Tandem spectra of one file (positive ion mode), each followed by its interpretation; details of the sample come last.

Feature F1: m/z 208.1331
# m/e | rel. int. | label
86.0969 | 78 | C5H12N+
94.0655 | 18 | C6H8N+
105.0338 | 79 | C7H5O+
106.0371 | 14 | 
122.0965 | 23 | C8H12N+ (loss of C4H6O2)
136.0757 | 45 | C8H10NO+ (loss of C4H8O)
149.0596 | 21 | C9H9O2+ (loss of C3H9N)
184.9691 | 21 | 
190.1223 | 29 | C12H16NO+ (loss of H2O)
208.1329 | 100 | C12H18NO2+ precursor
Call: Composition C12H18NO2+; not identified further. Likely class: Benzene and substituted derivatives. It comes off at 1.5 min.

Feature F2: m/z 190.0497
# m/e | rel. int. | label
103.0393 | 4 | 
116.9663 | 6 | 
118.0864 | 3 | 
139.9820 | 11 | 
144.1018 | 48 | 
145.1053 | 5 | 
162.0547 | 100 | C9H8NO2+ (loss of CO)
163.0583 | 12 | 
167.9768 | 20 | 
190.0496 | 90 | C10H8NO3+ precursor
Call: C10H8NO3+; most likely C10H7NO3 as [M+H]+. No structure assigned. It comes off at 1.5 min.
Possible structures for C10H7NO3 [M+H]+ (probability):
- Kynurenic acid, O=C(O)c1cc(=O)c2ccccc2[nH]1 (30%)
- 8-hydroxy-2-quinolinecarboxylic acid, O=C(O)c1ccc2cccc(O)c2n1 (5%)
- something else (65%)

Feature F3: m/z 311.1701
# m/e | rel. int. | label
86.0969 | 7 | C5H12N+
103.0393 | 16 | 
110.0715 | 100 | C5H8N3+
114.0664 | 15 | 
156.0766 | 79 | C6H10N3O2+
156.1019 | 12 | C8H14NO2+
157.0808 | 6 | 
224.0663 | 15 | 
265.1657 | 8 | C13H21N4O2+ (loss of CH2O2)
311.1706 | 37 | C14H23N4O4+ precursor
Call: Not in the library, but it fragments like a known compound (CCCCC(=O)NC(Cc1c[nH]cn1)C(=O)O) offset by +71.0371 = +C3H5NO. 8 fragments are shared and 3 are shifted. Formula C14H22N4O4, [M+H]+. Treat the relationship as a lead only. It comes off at 1.5 min.

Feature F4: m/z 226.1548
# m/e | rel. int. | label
84.0813 | 3 | C5H10N+
86.0969 | 11 | C5H12N+
95.0859 | 3 | C7H11+
105.0702 | 6 | C8H9+
113.0962 | 3 | C7H13O+
114.0554 | 2 | C5H8NO2+
114.0664 | 18 | C4H8N3O+
180.1131 | 3 | C9H14N3O+ (loss of C2H6O)
182.1287 | 11 | C9H16N3O+ (loss of C2H4O)
226.1548 | 100 | C11H20N3O2+ precursor
Call: Best ion formula, uncertain: C11H20N3O2+. It comes off at 1.5 min.

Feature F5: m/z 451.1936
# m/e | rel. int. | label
89.0601 | 80 | C4H9O2+
98.9845 | 7 | H4O4P+
124.9999 | 100 | C2H6O4P+
133.0858 | 43 | 
169.0258 | 34 | C4H10O5P+
177.1119 | 11 | C8H17O4+
213.0519 | 9 | C6H14O6P+
257.0779 | 8 | C8H18O7P+
331.1719 | 14 | 
451.1906 | 44 | C16H36O12P+ precursor
Call: C16H36O12P+; most likely C16H35O12P as [M+H]+. No structure assigned. It comes off at 1.6 min.
Possible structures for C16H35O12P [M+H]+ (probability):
- O=P(O)(O)OCCOCCOCCOCCOCCOCCOCCOCCO (in silico) (10%)
- O=P(O)(OCCOCCOCCOCCO)OCCOCCOCCOCCO (in silico) (6%)
- something else (84%)

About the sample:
Species: Homo sapiens
Acquired on: Q Exactive
Preparation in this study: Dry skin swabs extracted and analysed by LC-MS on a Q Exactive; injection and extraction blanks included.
Sample: time: 18 days since placement; clinical group: post rupture; material: skin swab, left hip (dry swab)
Project: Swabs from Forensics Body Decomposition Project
